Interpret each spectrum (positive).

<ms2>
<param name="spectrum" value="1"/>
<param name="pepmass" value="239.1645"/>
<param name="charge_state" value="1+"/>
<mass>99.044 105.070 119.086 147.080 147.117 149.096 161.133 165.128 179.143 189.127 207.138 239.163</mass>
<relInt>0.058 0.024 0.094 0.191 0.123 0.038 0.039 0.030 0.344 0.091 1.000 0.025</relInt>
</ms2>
Ion C14H23O3+, likely [M+H]+ of C14H22O3; structure open. Retention time: 9.3 min.
Peak formulas, by exact mass: 239.163: precursor | 207.138: C13H19O2+ (loss of CH4O) | 189.127: C13H17O+ (loss of CH6O2) | 179.143: C12H19O+ (loss of C2H4O2) | 147.117: C11H15+ (loss of C3H8O3) | 119.086: C9H11+ | 99.044: C5H7O2+

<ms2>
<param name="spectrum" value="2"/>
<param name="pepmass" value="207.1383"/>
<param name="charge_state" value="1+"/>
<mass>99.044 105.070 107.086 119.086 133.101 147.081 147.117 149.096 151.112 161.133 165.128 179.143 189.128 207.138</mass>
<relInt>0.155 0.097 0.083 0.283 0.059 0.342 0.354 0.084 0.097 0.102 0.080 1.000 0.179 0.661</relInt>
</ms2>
Ion formula C13H19O2+; adduct and structure open. Retention time: 9.3 min.
Peak formulas, by exact mass: 207.138: precursor | 189.128: C13H17O+ (loss of H2O) | 179.143: C12H19O+ (loss of CO) | 165.128: C11H17O+ (loss of C2H2O) | 161.133: C12H17+ (loss of CH2O2) | 151.112: C10H15O+ (loss of C3H4O) | 149.096: C10H13O+ (loss of C3H6O) | 147.117: C11H15+ (loss of C2H4O2) | 147.081: C10H11O+ (loss of C3H8O) | 133.101: C10H13+ (loss of C3H6O2) | 119.086: C9H11+ (loss of C4H8O2) | 107.086: C8H11+ | 105.070: C8H9+ | 99.044: C5H7O2+

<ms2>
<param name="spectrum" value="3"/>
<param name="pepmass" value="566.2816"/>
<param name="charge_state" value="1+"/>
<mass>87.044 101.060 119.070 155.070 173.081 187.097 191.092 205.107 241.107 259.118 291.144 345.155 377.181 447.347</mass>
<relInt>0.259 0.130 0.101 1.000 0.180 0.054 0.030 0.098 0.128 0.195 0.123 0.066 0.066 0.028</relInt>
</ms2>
Ion C25H44NO13+, likely [M+NH4]+ of C25H40O13; structure open. Likely class: Carboxylic acids and derivatives. Retention time: 9.3 min.
Peak formulas, by exact mass: 377.181: C17H29O9+ | 345.155: C16H25O8+ | 291.144: C13H23O7+ | 259.118: C12H19O6+ | 241.107: C12H17O5+ | 205.107: C9H17O5+ | 187.097: C9H15O4+ | 173.081: C8H13O4+ | 155.070: C8H11O3+ | 119.070: C5H11O3+ | 101.060: C5H9O2+ | 87.044: C4H7O2+
Candidates for C25H40O13 [M+NH4]+, with the chance of each: 0.16 COC(=O)CC(C)OC(=O)CC(C)OC(=O)CC(C)OC(=O)CC(C)OC(=O)CC(C)OC(=O)CC(C)O (in silico) | 0.84 none of these

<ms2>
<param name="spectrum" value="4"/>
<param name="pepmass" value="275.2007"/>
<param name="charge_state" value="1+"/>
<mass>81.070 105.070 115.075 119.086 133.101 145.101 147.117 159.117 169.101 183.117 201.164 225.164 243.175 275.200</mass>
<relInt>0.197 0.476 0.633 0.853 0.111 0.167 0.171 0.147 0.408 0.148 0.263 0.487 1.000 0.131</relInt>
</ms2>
Ion formula C18H27O2+; adduct and structure open. Retention time: 9.3 min.
Peak formulas, by exact mass: 275.200: precursor | 243.175: C17H23O+ (loss of CH4O) | 225.164: C17H21+ (loss of CH6O2) | 201.164: C15H21+ (loss of C3H6O2) | 159.117: C12H15+ | 147.117: C11H15+ | 133.101: C10H13+ | 119.086: C9H11+ | 115.075: C6H11O2+ | 105.070: C8H9+ | 81.070: C6H9+

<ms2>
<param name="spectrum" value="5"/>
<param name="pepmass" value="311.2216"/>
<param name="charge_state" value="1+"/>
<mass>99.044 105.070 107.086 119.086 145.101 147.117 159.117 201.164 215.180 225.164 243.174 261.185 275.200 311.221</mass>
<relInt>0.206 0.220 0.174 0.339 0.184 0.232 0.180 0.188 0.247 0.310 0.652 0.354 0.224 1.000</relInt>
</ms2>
Ion formula C18H31O4+; adduct and structure open. Retention time: 9.3 min.
Peak formulas, by exact mass: 311.221: precursor | 275.200: C18H27O2+ (loss of 2 H2O) | 261.185: C17H25O2+ (loss of CH6O2) | 243.174: C17H23O+ (loss of CH8O3) | 225.164: C17H21+ (loss of CH10O4) | 215.180: C16H23+ (loss of C2H8O4) | 201.164: C15H21+ | 159.117: C12H15+ | 147.117: C11H15+ | 119.086: C9H11+ | 107.086: C8H11+ | 105.070: C8H9+ | 99.044: C5H7O2+

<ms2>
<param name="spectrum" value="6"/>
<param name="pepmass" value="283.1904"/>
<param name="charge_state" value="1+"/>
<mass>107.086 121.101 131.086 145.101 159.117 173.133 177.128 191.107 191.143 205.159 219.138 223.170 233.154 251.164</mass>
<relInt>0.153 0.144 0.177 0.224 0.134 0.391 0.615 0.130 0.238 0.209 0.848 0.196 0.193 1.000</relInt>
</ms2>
Ion C16H27O4+, likely [M+H]+ of C16H26O4; structure open. Retention time: 9.3 min.
Peak formulas, by exact mass: 251.164: C15H23O3+ (loss of CH4O) | 233.154: C15H21O2+ (loss of CH6O2) | 223.170: C14H23O2+ (loss of C2H4O2) | 219.138: C14H19O2+ (loss of C2H8O2) | 205.159: C14H21O+ (loss of C2H6O3) | 191.143: C13H19O+ (loss of C3H8O3) | 177.128: C12H17O+ | 173.133: C13H17+ | 121.101: C9H13+ | 107.086: C8H11+

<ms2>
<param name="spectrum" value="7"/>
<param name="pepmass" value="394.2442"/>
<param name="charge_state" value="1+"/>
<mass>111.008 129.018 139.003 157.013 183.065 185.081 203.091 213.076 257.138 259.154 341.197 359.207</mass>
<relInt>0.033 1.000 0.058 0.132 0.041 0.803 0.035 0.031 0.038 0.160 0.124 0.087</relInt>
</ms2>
Ion C18H36NO8+, likely [M+NH4]+ of C18H32O8; structure open. Likely class: Carboxylic acids and derivatives. Retention time: 9.4 min.
Peak formulas, by exact mass: 359.207: C18H31O7+ (loss of H2O + NH3) | 341.197: C18H29O6+ (loss of 2 H2O + NH3) | 259.154: C13H23O5+ | 185.081: C9H13O4+ | 183.065: C9H11O4+ | 157.013: C6H5O5+ | 129.018: C5H5O4+

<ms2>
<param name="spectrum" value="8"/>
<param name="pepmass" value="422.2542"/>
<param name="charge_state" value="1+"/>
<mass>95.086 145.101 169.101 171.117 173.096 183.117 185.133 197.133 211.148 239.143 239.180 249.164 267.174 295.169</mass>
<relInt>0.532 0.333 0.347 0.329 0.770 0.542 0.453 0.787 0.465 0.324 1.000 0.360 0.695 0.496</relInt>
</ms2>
Ion C23H36NO6+, likely [M+NH4]+ of C23H32O6; structure open. Retention time: 9.4 min.
Peak formulas, by exact mass: 295.169: C20H23O2+ | 239.180: C18H23+ | 211.148: C16H19+ | 197.133: C15H17+ | 185.133: C14H17+ | 183.117: C14H15+ | 173.096: C12H13O+ | 171.117: C13H15+ | 169.101: C13H13+ | 95.086: C7H11+

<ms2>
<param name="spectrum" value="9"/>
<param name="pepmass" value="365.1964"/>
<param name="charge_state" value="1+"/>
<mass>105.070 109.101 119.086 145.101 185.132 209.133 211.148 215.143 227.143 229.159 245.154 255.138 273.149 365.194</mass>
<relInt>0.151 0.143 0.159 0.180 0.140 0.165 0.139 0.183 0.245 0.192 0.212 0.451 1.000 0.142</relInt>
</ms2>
Ion C20H29O6+, likely [M+H]+ of C20H28O6; structure open. Retention time: 9.4 min.
Peak formulas, by exact mass: 365.194: precursor | 273.149: C17H21O3+ (loss of C3H8O3) | 255.138: C17H19O2+ | 245.154: C16H21O2+ | 229.159: C16H21O+ | 227.143: C16H19O+ | 215.143: C15H19O+ | 211.148: C16H19+ | 185.132: C14H17+ | 119.086: C9H11+ | 109.101: C8H13+ | 105.070: C8H9+

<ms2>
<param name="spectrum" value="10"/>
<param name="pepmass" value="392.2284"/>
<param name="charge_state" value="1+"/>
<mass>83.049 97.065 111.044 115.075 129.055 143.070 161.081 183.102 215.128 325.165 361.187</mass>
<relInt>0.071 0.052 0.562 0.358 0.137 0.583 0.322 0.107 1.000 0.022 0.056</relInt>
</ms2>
Ion C18H34NO8+, likely [M+NH4]+ of C18H30O8; structure open. Retention time: 9.5 min.
Peak formulas, by exact mass: 361.187: C17H29O8+ (loss of CH5N) | 215.128: C11H19O4+ | 183.102: C10H15O3+ | 161.081: C7H13O4+ | 143.070: C7H11O3+ | 129.055: C6H9O3+ | 115.075: C6H11O2+ | 111.044: C6H7O2+ | 97.065: C6H9O+ | 83.049: C5H7O+
Candidates for C18H30O8 [M+NH4]+, with the chance of each: 0.27 COC(=O)CCCCC(=O)OCCCCOC(=O)CCCCC(=O)OC | 0.73 none of these

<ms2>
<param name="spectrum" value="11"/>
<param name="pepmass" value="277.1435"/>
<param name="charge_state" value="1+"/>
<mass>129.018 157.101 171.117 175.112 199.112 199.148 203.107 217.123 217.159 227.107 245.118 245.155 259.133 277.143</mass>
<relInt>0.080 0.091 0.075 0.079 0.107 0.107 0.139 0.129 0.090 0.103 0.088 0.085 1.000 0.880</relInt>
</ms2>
Ion formula C16H21O4+; adduct and structure open. Retention time: 9.5 min.
Peak formulas, by exact mass: 277.143: precursor | 259.133: C16H19O3+ (loss of H2O) | 245.118: C15H17O3+ (loss of CH4O) | 227.107: C15H15O2+ (loss of CH6O2) | 217.123: C14H17O2+ (loss of C2H4O2) | 203.107: C13H15O2+ (loss of C3H6O2) | 199.148: C15H19+ (loss of CH2O4) | 199.112: C14H15O+ (loss of C2H6O3) | 175.112: C12H15O+ | 171.117: C13H15+ | 157.101: C12H13+ | 129.018: C5H5O4+

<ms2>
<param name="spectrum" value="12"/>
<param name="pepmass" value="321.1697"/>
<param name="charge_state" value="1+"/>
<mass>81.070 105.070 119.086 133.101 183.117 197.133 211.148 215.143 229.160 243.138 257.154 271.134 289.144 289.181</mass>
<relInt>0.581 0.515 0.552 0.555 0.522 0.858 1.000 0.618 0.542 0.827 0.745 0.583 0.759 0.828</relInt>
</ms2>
Ion formula C18H25O5+; adduct and structure open. Retention time: 9.5 min.
Peak formulas, by exact mass: 289.144: C17H21O4+ (loss of CH4O) | 271.134: C17H19O3+ (loss of CH6O2) | 257.154: C17H21O2+ (loss of CH2O2 + H2O) | 243.138: C16H19O2+ (loss of C2H6O3) | 229.160: C16H21O+ (loss of C2H4O4) | 215.143: C15H19O+ | 211.148: C16H19+ | 197.133: C15H17+ | 183.117: C14H15+ | 133.101: C10H13+ | 119.086: C9H11+ | 105.070: C8H9+ | 81.070: C6H9+

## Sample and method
Source given for the study: environmental samples
Acquired on: Q Exactive
Setting: coral reef, Moorea
Extract: solid-phase extraction (PPL)
Material: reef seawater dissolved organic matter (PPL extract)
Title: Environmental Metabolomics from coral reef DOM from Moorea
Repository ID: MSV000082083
